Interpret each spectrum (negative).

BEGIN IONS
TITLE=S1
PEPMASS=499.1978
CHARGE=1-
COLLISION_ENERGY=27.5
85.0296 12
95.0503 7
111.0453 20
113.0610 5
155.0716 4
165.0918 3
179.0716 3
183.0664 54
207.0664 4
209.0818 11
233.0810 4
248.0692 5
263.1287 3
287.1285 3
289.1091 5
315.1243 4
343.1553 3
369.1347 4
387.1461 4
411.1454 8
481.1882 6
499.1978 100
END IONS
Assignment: C27H31O9-; most likely C27H32O9 as [M-H]-. No structure assigned. (p = 0.99).
Peaks: 85.0296 = C4H5O2-; 95.0503 = C6H7O-; 111.0453 = C6H7O2-; 113.0610 = C6H9O2-; 155.0716 = C8H11O3-; 165.0918 = C10H13O2-; 179.0716 = C10H11O3-; 183.0664 = C9H11O4-; 207.0664 = C11H11O4-; 209.0818 = C11H13O4-; 263.1287 = C15H19O4-; 287.1285 = C17H19O4-; 289.1091 = C16H17O5-; 315.1243 = C18H19O5-; 343.1553 = C20H23O5-; 369.1347 = C21H21O6-; 387.1461 = C21H23O7-; 411.1454 = C23H23O7- loss of C4H8O2; 481.1882 = C27H29O8- loss of H2O; 499.1978 = C27H31O9- (precursor)

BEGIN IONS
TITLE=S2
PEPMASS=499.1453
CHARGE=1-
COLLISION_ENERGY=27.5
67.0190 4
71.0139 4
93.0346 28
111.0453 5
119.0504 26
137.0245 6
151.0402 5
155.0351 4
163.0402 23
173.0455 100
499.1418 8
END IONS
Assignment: C22H27O13-; most likely C22H28O13 as [M-H]-. No structure assigned. Class: Organooxygen compounds. (p = 0.99).
Peaks: 71.0139 = C3H3O2-; 93.0346 = C6H5O-; 111.0453 = C6H7O2-; 119.0504 = C8H7O-; 137.0245 = C7H5O3-; 151.0402 = C8H7O3-; 155.0351 = C7H7O4-; 163.0402 = C9H7O3-; 173.0455 = C7H9O5-; 499.1418 = C22H27O13- (precursor)

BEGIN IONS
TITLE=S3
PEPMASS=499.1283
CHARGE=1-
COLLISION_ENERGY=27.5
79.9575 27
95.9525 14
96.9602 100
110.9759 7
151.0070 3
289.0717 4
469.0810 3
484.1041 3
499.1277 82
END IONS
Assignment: Ion C22H27O11S-; neutral C22H28O11S, RDBE 9; structure open.
Peaks: 96.9602 = HO4S-; 110.9759 = CH3O4S-; 289.0717 = C15H13O6-; 499.1277 = C22H27O11S- (precursor)

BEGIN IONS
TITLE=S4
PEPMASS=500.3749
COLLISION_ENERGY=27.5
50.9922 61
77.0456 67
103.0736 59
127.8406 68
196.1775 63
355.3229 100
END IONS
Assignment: No annotation.

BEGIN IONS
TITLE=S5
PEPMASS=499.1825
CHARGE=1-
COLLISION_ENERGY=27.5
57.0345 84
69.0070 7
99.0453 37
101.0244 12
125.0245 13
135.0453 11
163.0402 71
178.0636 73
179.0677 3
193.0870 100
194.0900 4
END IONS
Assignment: C23H31O12-; most likely C23H32O12 as [M-H]-. No structure assigned. (p = 0.99).
Peaks: 57.0345 = C3H5O-; 99.0453 = C5H7O2-; 101.0244 = C4H5O3-; 125.0245 = C6H5O3-; 135.0453 = C8H7O2-; 163.0402 = C9H7O3-; 178.0636 = C10H10O3-•; 193.0870 = C11H13O3-
Candidates for C23H32O12 [M-H]-, with the chance of each: C=CCc1cc(OC)c(OC2OC(COC(=O)CC(C)(O)CC(=O)O)C(O)C(O)C2O)c(OC)c1 (in silico), p=14%; not listed, p=86%

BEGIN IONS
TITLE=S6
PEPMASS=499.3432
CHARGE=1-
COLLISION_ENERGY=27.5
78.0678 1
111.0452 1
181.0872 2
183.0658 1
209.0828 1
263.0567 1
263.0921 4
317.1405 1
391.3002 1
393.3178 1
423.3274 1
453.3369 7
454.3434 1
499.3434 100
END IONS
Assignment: Composition C31H47O5-; not identified further. Class: Prenol lipids. (p = 0.98).
Peaks: 111.0452 = C6H7O2-; 181.0872 = C10H13O3-; 183.0658 = C9H11O4-; 209.0828 = C11H13O4-; 263.0921 = C14H15O5-; 317.1405 = C18H21O5-; 391.3002 = C28H39O-; 393.3178 = C28H41O-; 423.3274 = C29H43O2- loss of C2H4O3; 453.3369 = C30H45O3- loss of CH2O2; 499.3434 = C31H47O5- (precursor)

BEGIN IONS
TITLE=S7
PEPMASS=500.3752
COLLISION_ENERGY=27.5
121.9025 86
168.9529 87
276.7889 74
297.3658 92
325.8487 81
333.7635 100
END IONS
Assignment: No confident match or formula.

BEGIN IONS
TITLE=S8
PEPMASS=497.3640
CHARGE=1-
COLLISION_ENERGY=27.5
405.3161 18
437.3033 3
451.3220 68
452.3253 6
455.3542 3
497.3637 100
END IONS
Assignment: Composition C32H49O4-; not identified further. Class: Prenol lipids. (p = 0.96).
Peaks: 405.3161 = C29H41O- loss of C3H8O3; 451.3220 = C30H43O3- loss of C2H6O; 455.3542 = C30H47O3- loss of C2H2O; 497.3637 = C32H49O4- (precursor)

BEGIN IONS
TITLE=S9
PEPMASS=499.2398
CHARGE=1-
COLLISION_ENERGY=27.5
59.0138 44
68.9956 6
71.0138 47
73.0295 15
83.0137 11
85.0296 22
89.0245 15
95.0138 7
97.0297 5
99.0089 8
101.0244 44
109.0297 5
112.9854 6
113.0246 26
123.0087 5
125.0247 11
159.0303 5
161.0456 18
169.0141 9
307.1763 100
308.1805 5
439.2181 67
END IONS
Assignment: Composition C21H39O13-; not identified further. Class: Fatty Acyls. (p = 0.98).
Peaks: 59.0138 = C2H3O2-; 71.0138 = C3H3O2-; 73.0295 = C3H5O2-; 83.0137 = C4H3O2-; 85.0296 = C4H5O2-; 89.0245 = C3H5O3-; 95.0138 = C5H3O2-; 97.0297 = C5H5O2-; 99.0089 = C4H3O3-; 101.0244 = C4H5O3-; 109.0297 = C6H5O2-; 113.0246 = C5H5O3-; 125.0247 = C6H5O3-; 159.0303 = C6H7O5-; 161.0456 = C6H9O5-; 169.0141 = C7H5O5-; 307.1763 = C14H27O7-; 439.2181 = C19H35O11- loss of C2H4O2

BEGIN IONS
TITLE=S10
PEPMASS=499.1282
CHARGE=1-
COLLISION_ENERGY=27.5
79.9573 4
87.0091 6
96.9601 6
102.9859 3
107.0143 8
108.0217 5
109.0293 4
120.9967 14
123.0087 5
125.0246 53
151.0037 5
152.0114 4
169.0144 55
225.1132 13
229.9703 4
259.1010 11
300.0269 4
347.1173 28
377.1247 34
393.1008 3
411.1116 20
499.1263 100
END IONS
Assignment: Ion C22H27O11S-; neutral C22H28O11S, RDBE 9; structure open.
Peaks: 87.0091 = C3H3O3-; 96.9601 = HO4S-; 102.9859 = C3H3O2S-; 108.0217 = C6H4O2-•; 109.0293 = C6H5O2-; 120.9967 = C3H5O3S-; 125.0246 = C6H5O3-; 169.0144 = C7H5O5-; 225.1132 = C12H17O4-; 259.1010 = C12H19O4S-; 347.1173 = C15H23O7S-; 377.1247 = C19H21O8-; 393.1008 = C19H21O7S-; 411.1116 = C19H23O8S- loss of C3H4O3; 499.1263 = C22H27O11S- (precursor)

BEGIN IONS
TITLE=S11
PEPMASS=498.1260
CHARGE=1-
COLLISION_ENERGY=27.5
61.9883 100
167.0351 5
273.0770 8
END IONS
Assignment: Formula only (level 4): ion C21H24NO13-; adduct uncertain.
Peaks: 167.0351 = C8H7O4-; 273.0770 = C15H13O5-

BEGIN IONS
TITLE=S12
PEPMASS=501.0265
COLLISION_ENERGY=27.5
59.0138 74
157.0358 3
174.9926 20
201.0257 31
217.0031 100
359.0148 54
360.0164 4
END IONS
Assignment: Unassigned.

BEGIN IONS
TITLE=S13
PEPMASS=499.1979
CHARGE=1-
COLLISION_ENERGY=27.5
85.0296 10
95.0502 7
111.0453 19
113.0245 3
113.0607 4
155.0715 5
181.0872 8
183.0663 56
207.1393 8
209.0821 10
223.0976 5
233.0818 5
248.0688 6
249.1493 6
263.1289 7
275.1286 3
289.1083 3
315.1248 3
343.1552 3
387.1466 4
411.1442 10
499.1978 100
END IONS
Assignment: C27H31O9-; most likely C27H32O9 as [M-H]-. No structure assigned. (p = 0.99).
Peaks: 85.0296 = C4H5O2-; 95.0502 = C6H7O-; 111.0453 = C6H7O2-; 113.0245 = C5H5O3-; 113.0607 = C6H9O2-; 155.0715 = C8H11O3-; 181.0872 = C10H13O3-; 183.0663 = C9H11O4-; 207.1393 = C13H19O2-; 209.0821 = C11H13O4-; 223.0976 = C12H15O4-; 233.0818 = C13H13O4-; 248.0688 = C13H12O5-•; 249.1493 = C15H21O3-; 263.1289 = C15H19O4-; 275.1286 = C16H19O4-; 289.1083 = C16H17O5-; 315.1248 = C18H19O5-; 343.1552 = C20H23O5-; 387.1466 = C21H23O7-; 411.1442 = C23H23O7- loss of C4H8O2; 499.1978 = C27H31O9- (precursor)

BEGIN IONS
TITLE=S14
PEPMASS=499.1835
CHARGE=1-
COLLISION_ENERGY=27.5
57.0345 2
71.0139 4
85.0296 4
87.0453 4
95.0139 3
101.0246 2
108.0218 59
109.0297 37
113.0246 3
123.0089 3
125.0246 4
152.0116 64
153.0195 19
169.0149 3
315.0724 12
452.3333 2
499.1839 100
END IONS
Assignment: C23H31O12-; most likely C23H32O12 as [M-H]-. No structure assigned. (p = 0.98).
Peaks: 71.0139 = C3H3O2-; 85.0296 = C4H5O2-; 87.0453 = C4H7O2-; 95.0139 = C5H3O2-; 108.0218 = C6H4O2-•; 109.0297 = C6H5O2-; 113.0246 = C5H5O3-; 125.0246 = C6H5O3-; 152.0116 = C7H4O4-•; 153.0195 = C7H5O4-; 169.0149 = C7H5O5-; 315.0724 = C13H15O9-; 499.1839 = C23H31O12- (precursor)

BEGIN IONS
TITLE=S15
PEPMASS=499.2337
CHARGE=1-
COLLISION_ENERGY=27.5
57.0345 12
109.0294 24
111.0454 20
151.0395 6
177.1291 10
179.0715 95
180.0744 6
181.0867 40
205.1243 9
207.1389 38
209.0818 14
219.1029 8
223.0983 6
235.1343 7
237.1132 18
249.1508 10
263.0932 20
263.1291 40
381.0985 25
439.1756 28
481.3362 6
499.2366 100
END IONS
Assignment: Tentative composition C28H35O8-. (p = 0.63).
Peaks: 57.0345 = C3H5O-; 109.0294 = C6H5O2-; 111.0454 = C6H7O2-; 151.0395 = C8H7O3-; 177.1291 = C12H17O-; 179.0715 = C10H11O3-; 181.0867 = C10H13O3-; 205.1243 = C13H17O2-; 207.1389 = C13H19O2-; 209.0818 = C11H13O4-; 219.1029 = C13H15O3-; 223.0983 = C12H15O4-; 235.1343 = C14H19O3-; 237.1132 = C13H17O4-; 249.1508 = C15H21O3-; 263.0932 = C14H15O5-; 263.1291 = C15H19O4-; 439.1756 = C25H27O7- loss of C3H8O; 499.2366 = C28H35O8- (precursor)
Candidates for C28H36O8 [M-H]-, with the chance of each: Uliginosin A, CC(C)=CCc1c(O)c(CC2=C(O)C(C)(C)C(=O)C(C(=O)C(C)C)=C2O)c(O)c(C(=O)C(C)C)c1O, p=38%; not listed, p=62%

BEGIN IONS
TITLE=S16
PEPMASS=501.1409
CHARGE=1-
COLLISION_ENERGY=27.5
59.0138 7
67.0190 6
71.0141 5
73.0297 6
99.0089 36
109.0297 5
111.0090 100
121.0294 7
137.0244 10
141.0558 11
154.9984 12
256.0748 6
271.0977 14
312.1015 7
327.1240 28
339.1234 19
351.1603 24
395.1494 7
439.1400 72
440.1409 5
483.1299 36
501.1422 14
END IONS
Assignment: C25H25O11-; most likely C25H26O11 as [M-H]-. No structure assigned. (p = 0.97).
Peaks: 59.0138 = C2H3O2-; 67.0190 = C4H3O-; 71.0141 = C3H3O2-; 73.0297 = C3H5O2-; 99.0089 = C4H3O3-; 109.0297 = C6H5O2-; 111.0090 = C5H3O3-; 121.0294 = C7H5O2-; 137.0244 = C7H5O3-; 141.0558 = C7H9O3-; 271.0977 = C16H15O4-; 327.1240 = C19H19O5-; 339.1234 = C20H19O5-; 351.1603 = C22H23O4-; 395.1494 = C23H23O6-; 439.1400 = C24H23O8- loss of CH2O3; 483.1299 = C25H23O10- loss of H2O; 501.1422 = C25H25O11- (precursor)

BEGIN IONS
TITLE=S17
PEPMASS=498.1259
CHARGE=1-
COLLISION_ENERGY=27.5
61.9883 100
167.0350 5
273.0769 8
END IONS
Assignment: Formula only (level 4): ion C21H24NO13-; adduct uncertain.
Peaks: 167.0350 = C8H7O4-; 273.0769 = C15H13O5-

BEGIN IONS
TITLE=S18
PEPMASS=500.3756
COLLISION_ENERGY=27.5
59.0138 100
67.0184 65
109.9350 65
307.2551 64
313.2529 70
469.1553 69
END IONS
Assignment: No confident match or formula.

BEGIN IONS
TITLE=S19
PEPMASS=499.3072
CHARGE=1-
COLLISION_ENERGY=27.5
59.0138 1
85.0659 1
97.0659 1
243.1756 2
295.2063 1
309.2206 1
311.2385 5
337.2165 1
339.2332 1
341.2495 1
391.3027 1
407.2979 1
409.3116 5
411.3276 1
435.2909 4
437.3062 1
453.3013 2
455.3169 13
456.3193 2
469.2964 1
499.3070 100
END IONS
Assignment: Composition C30H43O6-; not identified further. (p = 1.00).
Peaks: 85.0659 = C5H9O-; 97.0659 = C6H9O-; 243.1756 = C17H23O-; 311.2385 = C22H31O-; 337.2165 = C23H29O2-; 339.2332 = C23H31O2-; 341.2495 = C23H33O2-; 409.3116 = C28H41O2- loss of C2H2O4; 411.3276 = C28H43O2- loss of C2O4; 435.2909 = C29H39O3- loss of CH2O2 + H2O; 437.3062 = C29H41O3- loss of CH2O3; 453.3013 = C29H41O4- loss of CH2O2; 455.3169 = C29H43O4- loss of CO2; 499.3070 = C30H43O6- (precursor)

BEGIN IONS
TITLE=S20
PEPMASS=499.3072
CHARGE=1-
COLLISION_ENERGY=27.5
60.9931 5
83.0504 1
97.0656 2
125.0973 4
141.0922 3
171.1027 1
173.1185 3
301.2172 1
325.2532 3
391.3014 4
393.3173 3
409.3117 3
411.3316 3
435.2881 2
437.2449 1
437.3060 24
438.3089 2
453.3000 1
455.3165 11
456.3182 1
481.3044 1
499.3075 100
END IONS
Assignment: Composition C30H43O6-; not identified further. (p = 1.00).
Peaks: 60.9931 = CHO3-; 83.0504 = C5H7O-; 97.0656 = C6H9O-; 125.0973 = C8H13O-; 141.0922 = C8H13O2-; 171.1027 = C9H15O3-; 173.1185 = C9H17O3-; 301.2172 = C20H29O2-; 325.2532 = C23H33O-; 391.3014 = C28H39O-; 393.3173 = C28H41O-; 409.3117 = C28H41O2- loss of C2H2O4; 437.3060 = C29H41O3- loss of CH2O3; 453.3000 = C29H41O4- loss of CH2O2; 455.3165 = C29H43O4- loss of CO2; 499.3075 = C30H43O6- (precursor)

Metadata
Source given for the study: Callistemon rigidus
Acquired on: Q Exactive
Dataset: Reference metabolome of Callistemon rigidus, several tissues, redundant spectra removed
